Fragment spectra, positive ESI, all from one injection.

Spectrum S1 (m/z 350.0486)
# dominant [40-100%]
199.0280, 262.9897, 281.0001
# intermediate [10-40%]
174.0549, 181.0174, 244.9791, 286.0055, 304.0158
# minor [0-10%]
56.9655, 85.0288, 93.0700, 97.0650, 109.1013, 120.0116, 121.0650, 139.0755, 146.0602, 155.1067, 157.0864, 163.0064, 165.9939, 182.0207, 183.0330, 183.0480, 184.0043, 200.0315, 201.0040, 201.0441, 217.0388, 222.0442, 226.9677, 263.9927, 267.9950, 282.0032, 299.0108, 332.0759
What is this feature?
No confident match or formula. It comes off at 1.9 min.

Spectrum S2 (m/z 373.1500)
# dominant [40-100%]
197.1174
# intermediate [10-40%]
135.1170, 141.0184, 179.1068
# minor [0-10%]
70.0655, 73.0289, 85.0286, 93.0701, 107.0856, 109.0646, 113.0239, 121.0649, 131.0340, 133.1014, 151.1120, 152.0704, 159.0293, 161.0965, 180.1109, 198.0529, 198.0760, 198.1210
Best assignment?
Ion C17H25O9+, likely [M+H]+ of C17H24O9; structure open. Confidence 0.99. It comes off at 2.1 min.
Peak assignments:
  85.0286: C4H5O2+
  107.0856: C8H11+
  133.1014: C10H13+
  135.1170: C10H15+
  141.0184: C6H5O4+
  161.0965: C11H13O+
  179.1068: C11H15O2+
  197.1174: C11H17O3+
Ranked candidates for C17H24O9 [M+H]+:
  CC1(C)CC(OC2OC(C(=O)O)C(O)C(O)C2O)CC2(C)OC(=O)C=C12 (in silico) 18%
  not listed 82%

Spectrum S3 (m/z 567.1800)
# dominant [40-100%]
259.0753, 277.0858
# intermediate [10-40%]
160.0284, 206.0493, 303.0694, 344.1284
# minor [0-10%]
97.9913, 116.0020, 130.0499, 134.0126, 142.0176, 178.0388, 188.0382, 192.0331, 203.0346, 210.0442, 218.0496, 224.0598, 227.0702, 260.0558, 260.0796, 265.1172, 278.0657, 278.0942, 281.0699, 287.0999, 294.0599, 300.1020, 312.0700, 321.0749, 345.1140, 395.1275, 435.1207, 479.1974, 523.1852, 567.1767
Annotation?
Not annotated. It comes off at 1.8 min.

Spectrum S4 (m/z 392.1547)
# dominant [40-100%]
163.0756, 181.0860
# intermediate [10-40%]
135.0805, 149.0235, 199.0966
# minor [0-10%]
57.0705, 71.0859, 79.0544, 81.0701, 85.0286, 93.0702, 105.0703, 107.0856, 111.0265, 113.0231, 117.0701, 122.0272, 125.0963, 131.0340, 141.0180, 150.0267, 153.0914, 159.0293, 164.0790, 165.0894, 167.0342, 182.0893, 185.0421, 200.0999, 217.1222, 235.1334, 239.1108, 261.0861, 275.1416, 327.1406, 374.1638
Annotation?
Ion C16H26NO10+, likely [M+NH4]+ of C16H22O10; structure open. Confidence 0.98. It comes off at 2.5 min.
Peak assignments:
  107.0856: C8H11+
  135.0805: C9H11O+
  149.0235: C8H5O3+
  153.0914: C9H13O2+
  163.0756: C10H11O2+
  181.0860: C10H13O3+
  199.0966: C10H15O4+
Ranked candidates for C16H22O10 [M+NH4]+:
  CC(=CC1C(C(=O)OC2OC(C(=O)O)C(O)C(O)C2O)C1(C)C)C(=O)O 13%
  not listed 87%

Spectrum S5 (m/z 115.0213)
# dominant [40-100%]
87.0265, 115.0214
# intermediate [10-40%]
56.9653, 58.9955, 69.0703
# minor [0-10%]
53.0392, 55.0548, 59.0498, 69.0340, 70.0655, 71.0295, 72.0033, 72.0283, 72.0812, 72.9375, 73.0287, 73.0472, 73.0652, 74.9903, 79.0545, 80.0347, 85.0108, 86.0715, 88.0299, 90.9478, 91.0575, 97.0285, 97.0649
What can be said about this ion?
Ion formula C5H7OS+; adduct and structure open. Confidence 0.95. It comes off at 1.9 min.
Peak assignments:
  53.0392: C4H5+ loss of CH2OS
  58.9955: C2H3S+ loss of C3H4O
  74.9903: C2H3OS+ loss of C3H4
  85.0108: C4H5S+ loss of CH2O
  87.0265: C4H7S+ loss of CO
  115.0214: C5H7OS+ (precursor)

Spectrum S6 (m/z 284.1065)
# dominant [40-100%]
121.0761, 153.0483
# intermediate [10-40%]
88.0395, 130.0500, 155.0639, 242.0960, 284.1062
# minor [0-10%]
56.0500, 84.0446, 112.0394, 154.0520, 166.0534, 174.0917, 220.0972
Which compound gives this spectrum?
Ion C12H18N3O3S+, likely [M+H]+ of C12H17N3O3S; structure open. Likely class: Carboxylic acids and derivatives. Confidence 0.83. It comes off at 1.9 min.
Peak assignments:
  84.0446: C4H6NO+
  88.0395: C3H6NO2+
  112.0394: C5H6NO2+
  121.0761: C7H9N2+
  130.0500: C5H8NO3+
  153.0483: C7H9N2S+
  155.0639: C7H11N2S+
  220.0972: C12H14NO3+ loss of H4N2S
  242.0960: C10H16N3O2S+ loss of C2H2O
  284.1062: C12H18N3O3S+ (precursor)

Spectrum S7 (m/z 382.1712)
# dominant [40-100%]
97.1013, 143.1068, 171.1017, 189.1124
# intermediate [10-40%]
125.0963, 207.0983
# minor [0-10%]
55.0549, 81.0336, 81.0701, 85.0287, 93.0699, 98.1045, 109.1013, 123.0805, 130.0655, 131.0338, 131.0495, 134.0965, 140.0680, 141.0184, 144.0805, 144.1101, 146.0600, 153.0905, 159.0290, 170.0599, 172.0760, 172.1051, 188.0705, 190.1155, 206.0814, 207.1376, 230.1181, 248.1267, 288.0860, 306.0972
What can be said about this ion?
Ion C15H28NO10+, likely [M+NH4]+ of C15H24O10; structure open. Confidence 0.96. It comes off at 2.3 min.
Peak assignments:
  85.0287: C4H5O2+
  97.1013: C7H13+
  125.0963: C8H13O+
  131.0495: C9H7O+
  141.0184: C6H5O4+
  143.1068: C8H15O2+
  170.0599: C11H8NO+
  171.1017: C9H15O3+
  172.0760: C11H10NO+
  189.1124: C9H17O4+
  206.0814: C11H12NO3+

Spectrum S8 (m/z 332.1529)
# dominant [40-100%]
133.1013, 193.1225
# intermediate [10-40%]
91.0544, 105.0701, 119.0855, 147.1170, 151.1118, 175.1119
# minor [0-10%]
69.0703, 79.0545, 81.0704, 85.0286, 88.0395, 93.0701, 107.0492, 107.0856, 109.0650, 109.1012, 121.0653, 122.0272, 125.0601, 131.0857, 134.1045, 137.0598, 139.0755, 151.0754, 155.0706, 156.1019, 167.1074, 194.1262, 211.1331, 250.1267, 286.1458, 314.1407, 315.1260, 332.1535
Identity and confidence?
Ion formula C15H26NO5S+; adduct and structure open. Confidence 0.99. It comes off at 2.5 min.
Peak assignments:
  79.0545: C6H7+
  85.0286: C4H5O2+
  91.0544: C7H7+
  93.0701: C7H9+
  105.0701: C8H9+
  107.0856: C8H11+
  119.0855: C9H11+
  122.0272: C3H8NO2S+
  125.0601: C7H9O2+
  131.0857: C10H11+
  133.1013: C10H13+
  137.0598: C8H9O2+
  139.0755: C8H11O2+
  147.1170: C11H15+
  151.0754: C9H11O2+
  151.1118: C10H15O+
  156.1019: C8H14NO2+
  175.1119: C12H15O+
  193.1225: C12H17O2+
  211.1331: C12H19O3+
  315.1260: C15H23O5S+ loss of NH3
  332.1535: C15H26NO5S+ (precursor)

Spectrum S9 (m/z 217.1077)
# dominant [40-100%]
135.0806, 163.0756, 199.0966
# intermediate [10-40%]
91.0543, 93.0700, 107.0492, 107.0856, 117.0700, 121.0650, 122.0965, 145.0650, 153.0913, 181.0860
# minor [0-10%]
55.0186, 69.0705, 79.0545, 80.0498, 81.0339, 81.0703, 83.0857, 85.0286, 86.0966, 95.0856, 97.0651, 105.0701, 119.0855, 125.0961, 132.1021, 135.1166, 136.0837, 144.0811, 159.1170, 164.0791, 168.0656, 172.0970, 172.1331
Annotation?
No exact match. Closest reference: Hydroxysebacic acid, O=C(O)CCCCCCC(O)CC(=O)O ([M+H]+ 219.1227), shifted by -2.0157 (-H2). Formula C10H16O5, [M+H]+. Treat the relationship as a lead only. It comes off at 1.9 min.
Peak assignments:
  55.0186: C3H3O+
  79.0545: C6H7+
  91.0543: C7H7+
  93.0700: C7H9+
  95.0856: C7H11+
  107.0856: C8H11+
  117.0700: C9H9+
  119.0855: C9H11+ loss of CH6O5
  121.0650: C8H9O+ loss of C2H8O4
  135.0806: C9H11O+ loss of CH6O4
  145.0650: C10H9O+ loss of H8O4
  153.0913: C9H13O2+ loss of CH2O2 + H2O
  163.0756: C10H11O2+ loss of 3 H2O
  181.0860: C10H13O3+ loss of 2 H2O
  199.0966: C10H15O4+ loss of H2O

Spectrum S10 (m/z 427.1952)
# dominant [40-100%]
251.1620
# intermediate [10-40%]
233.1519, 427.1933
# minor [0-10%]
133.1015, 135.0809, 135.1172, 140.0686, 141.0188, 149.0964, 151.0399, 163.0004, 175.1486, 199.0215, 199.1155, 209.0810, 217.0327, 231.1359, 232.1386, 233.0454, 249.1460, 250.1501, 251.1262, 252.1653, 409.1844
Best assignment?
Ion C19H32NaO9+, likely [M+Na]+ of C19H32O9; structure open. Confidence 0.93. It comes off at 2.4 min.
Peak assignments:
  133.1015: C10H13+
  199.0215: C6H8NaO6+
  217.0327: C6H10NaO7+
  233.1519: C13H22NaO2+
  249.1460: C13H22NaO3+
  251.1262: C12H20NaO4+
  251.1620: C13H24NaO3+
  409.1844: C19H30NaO8+ loss of H2O
  427.1933: C19H32NaO9+ (precursor)

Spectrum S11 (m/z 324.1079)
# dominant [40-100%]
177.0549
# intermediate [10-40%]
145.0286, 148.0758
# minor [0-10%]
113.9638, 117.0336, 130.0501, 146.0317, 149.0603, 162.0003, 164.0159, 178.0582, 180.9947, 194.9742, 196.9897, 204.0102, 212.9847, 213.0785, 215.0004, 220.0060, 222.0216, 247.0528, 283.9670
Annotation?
Ion C15H18NO7+, likely [M+H]+ of C15H17NO7; structure open. Confidence 0.95. It comes off at 1.9 min.
Peak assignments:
  145.0286: C9H5O2+
  148.0758: C9H10NO+
  177.0549: C10H9O3+
Ranked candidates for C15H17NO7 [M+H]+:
  COc1cc(C=CC(=O)NC(CCC(=O)O)C(=O)O)ccc1O 46%
  not listed 54%

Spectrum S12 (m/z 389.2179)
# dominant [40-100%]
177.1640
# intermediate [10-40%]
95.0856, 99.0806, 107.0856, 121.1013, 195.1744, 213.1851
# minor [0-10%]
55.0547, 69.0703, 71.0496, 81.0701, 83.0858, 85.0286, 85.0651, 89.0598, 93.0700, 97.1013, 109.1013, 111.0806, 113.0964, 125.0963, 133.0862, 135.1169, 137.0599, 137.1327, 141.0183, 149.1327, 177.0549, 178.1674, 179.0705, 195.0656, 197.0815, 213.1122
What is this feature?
Ion C19H33O8+, likely [M+H]+ of C19H32O8; structure open. Confidence 0.90. It comes off at 1.9 min.
Peak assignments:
  81.0701: C6H9+
  95.0856: C7H11+
  99.0806: C6H11O+
  107.0856: C8H11+
  109.1013: C8H13+
  121.1013: C9H13+
  125.0963: C8H13O+
  135.1169: C10H15+
  137.0599: C8H9O2+
  137.1327: C10H17+
  177.0549: C10H9O3+
  177.1640: C13H21+
  195.1744: C13H23O+
  213.1851: C13H25O2+

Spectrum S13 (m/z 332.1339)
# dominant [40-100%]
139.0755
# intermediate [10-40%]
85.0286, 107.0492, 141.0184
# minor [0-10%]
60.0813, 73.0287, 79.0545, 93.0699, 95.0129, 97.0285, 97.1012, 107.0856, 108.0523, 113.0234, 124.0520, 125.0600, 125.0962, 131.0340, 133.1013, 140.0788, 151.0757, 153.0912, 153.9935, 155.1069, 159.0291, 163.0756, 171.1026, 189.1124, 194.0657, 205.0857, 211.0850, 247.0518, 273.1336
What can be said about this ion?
Ion C14H22NO8+, likely [M+NH4]+ of C14H18O8; structure open. Likely class: Organooxygen compounds. Confidence 0.93. It comes off at 2.3 min.
Peak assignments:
  85.0286: C4H5O2+
  107.0492: C7H7O+
  125.0962: C8H13O+
  131.0340: C5H7O4+
  139.0755: C8H11O2+
  141.0184: C6H5O4+
  159.0291: C6H7O5+
  189.1124: C9H17O4+

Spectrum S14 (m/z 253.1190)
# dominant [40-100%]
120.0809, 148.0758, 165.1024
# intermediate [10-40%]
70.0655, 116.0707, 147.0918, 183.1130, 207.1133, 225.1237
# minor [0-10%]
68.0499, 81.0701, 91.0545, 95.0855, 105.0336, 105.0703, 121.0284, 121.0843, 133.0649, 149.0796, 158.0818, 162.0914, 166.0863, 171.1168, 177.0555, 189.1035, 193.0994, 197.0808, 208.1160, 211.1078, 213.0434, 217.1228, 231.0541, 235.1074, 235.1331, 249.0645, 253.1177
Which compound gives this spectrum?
Ion C12H17N2O4+, likely [M+H]+ of C12H16N2O4; structure open. Likely class: Carboxylic acids and derivatives. Confidence 0.72. It comes off at 2.2 min.
Peak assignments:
  70.0655: C4H8N+
  116.0707: C5H10NO2+
  120.0809: C8H10N+
  147.0918: C9H11N2+
  148.0758: C9H10NO+
  165.1024: C9H13N2O+ loss of C3H4O3
  183.1130: C9H15N2O2+ loss of C3H2O2
  197.0808: C10H13O4+ loss of C2H4N2
  207.1133: C11H15N2O2+ loss of CH2O2
  211.1078: C10H15N2O3+ loss of C2H2O
  225.1237: C11H17N2O3+ loss of CO
  253.1177: C12H17N2O4+ (precursor)
Ranked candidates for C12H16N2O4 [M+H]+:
  CC(=O)NC(CCCn1cccc1C=O)C(=O)O (in silico) 17%
  not listed 83%

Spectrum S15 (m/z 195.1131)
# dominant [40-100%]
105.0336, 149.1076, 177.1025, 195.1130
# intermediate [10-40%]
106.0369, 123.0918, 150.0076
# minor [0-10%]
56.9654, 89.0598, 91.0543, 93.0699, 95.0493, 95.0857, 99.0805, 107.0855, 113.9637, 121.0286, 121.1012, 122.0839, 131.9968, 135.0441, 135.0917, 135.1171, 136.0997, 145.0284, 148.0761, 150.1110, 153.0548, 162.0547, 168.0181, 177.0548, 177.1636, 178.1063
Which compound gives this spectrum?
Ion C10H15N2O2+, likely [M+H]+ of C10H14N2O2; structure open. Confidence 0.84. It comes off at 2.0 min.
Peak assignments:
  105.0336: C7H5O+ loss of C3H10N2O
  123.0918: C7H11N2+ loss of C3H4O2
  149.1076: C9H13N2+ loss of CH2O2
  177.1025: C10H13N2O+ loss of H2O
  195.1130: C10H15N2O2+ (precursor)

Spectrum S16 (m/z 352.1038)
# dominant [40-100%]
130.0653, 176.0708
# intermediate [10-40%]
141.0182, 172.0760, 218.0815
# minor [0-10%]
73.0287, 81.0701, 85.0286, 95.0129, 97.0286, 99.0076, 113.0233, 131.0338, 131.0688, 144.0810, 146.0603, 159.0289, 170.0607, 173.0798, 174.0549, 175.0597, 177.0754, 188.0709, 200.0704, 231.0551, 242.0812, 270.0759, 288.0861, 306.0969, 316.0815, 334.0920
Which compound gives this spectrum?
Ion formula C16H18NO8+; adduct and structure open. Confidence 1.00. It comes off at 2.3 min.
Peak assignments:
  85.0286: C4H5O2+
  97.0286: C5H5O2+
  130.0653: C9H8N+
  141.0182: C6H5O4+
  144.0810: C10H10N+
  170.0607: C11H8NO+
  172.0760: C11H10NO+
  174.0549: C10H8NO2+
  176.0708: C10H10NO2+
  188.0709: C11H10NO2+
  218.0815: C12H12NO3+
  288.0861: C15H14NO5+ loss of CH2O2 + H2O
  306.0969: C15H16NO6+ loss of CH2O2
  316.0815: C16H14NO6+ loss of 2 H2O

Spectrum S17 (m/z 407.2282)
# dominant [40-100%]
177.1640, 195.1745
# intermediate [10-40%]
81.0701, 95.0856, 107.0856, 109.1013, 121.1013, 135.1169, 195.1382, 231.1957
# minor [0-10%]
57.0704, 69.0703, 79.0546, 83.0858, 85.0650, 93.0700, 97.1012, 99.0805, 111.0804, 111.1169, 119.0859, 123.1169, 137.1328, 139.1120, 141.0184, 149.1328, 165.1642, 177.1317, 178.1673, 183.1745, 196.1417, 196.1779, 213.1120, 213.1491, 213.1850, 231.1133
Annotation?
Ion C19H35O9+, likely [M+H]+ of C19H34O9; structure open. Confidence 0.97. It comes off at 2.2 min.
Peak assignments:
  69.0703: C5H9+
  81.0701: C6H9+
  83.0858: C6H11+
  85.0650: C5H9O+
  93.0700: C7H9+
  95.0856: C7H11+
  97.1012: C7H13+
  99.0805: C6H11O+
  107.0856: C8H11+
  109.1013: C8H13+
  121.1013: C9H13+
  123.1169: C9H15+
  135.1169: C10H15+
  137.1328: C10H17+
  141.0184: C6H5O4+
  149.1328: C11H17+
  165.1642: C12H21+
  177.1640: C13H21+
  183.1745: C12H23O+
  195.1382: C12H19O2+
  195.1745: C13H23O+
  213.1120: C11H17O4+
  213.1850: C13H25O2+
  231.1957: C13H27O3+

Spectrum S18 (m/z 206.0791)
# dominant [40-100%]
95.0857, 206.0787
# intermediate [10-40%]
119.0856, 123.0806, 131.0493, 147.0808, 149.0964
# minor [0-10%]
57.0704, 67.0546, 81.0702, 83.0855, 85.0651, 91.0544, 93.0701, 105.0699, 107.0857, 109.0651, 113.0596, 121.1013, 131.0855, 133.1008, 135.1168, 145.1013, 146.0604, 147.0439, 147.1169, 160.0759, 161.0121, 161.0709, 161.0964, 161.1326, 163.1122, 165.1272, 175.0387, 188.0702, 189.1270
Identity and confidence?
Ion formula C9H13NNaO3+; adduct and structure open. Likely class: Carboxylic acids and derivatives. Another ion of the same compound would help confirm this. Confidence 0.93. It comes off at 2.1 min.
Peak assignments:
  57.0704: C4H9+
  67.0546: C5H7+
  81.0702: C6H9+
  83.0855: C6H11+
  85.0651: C5H9O+
  91.0544: C7H7+
  93.0701: C7H9+
  95.0857: C7H11+
  105.0699: C8H9+
  107.0857: C8H11+ loss of CH2NNaO3
  109.0651: C7H9O+ loss of C2H4NNaO2
  113.0596: C6H9O2+ loss of C3H4NNaO
  119.0856: C9H11+ loss of H2NNaO3
  123.0806: C8H11O+ loss of CH2NNaO2
  131.0493: C9H7O+ loss of H6NNaO2
  146.0604: C9H8NO+ loss of H5NaO2
  147.0439: C9H7O2+ loss of H6NNaO
  206.0787: C9H13NNaO3+ (precursor)

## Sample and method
Species: Homo sapiens
Mass spectrometer: Q Exactive
This injection: method: C18 positive ESI, Q Exactive; material: urine; clinical group: healthy; extract: methanol
Study: Amerindians UrbanizationGradient
Tags: feces, urine, skin, urban
Accession: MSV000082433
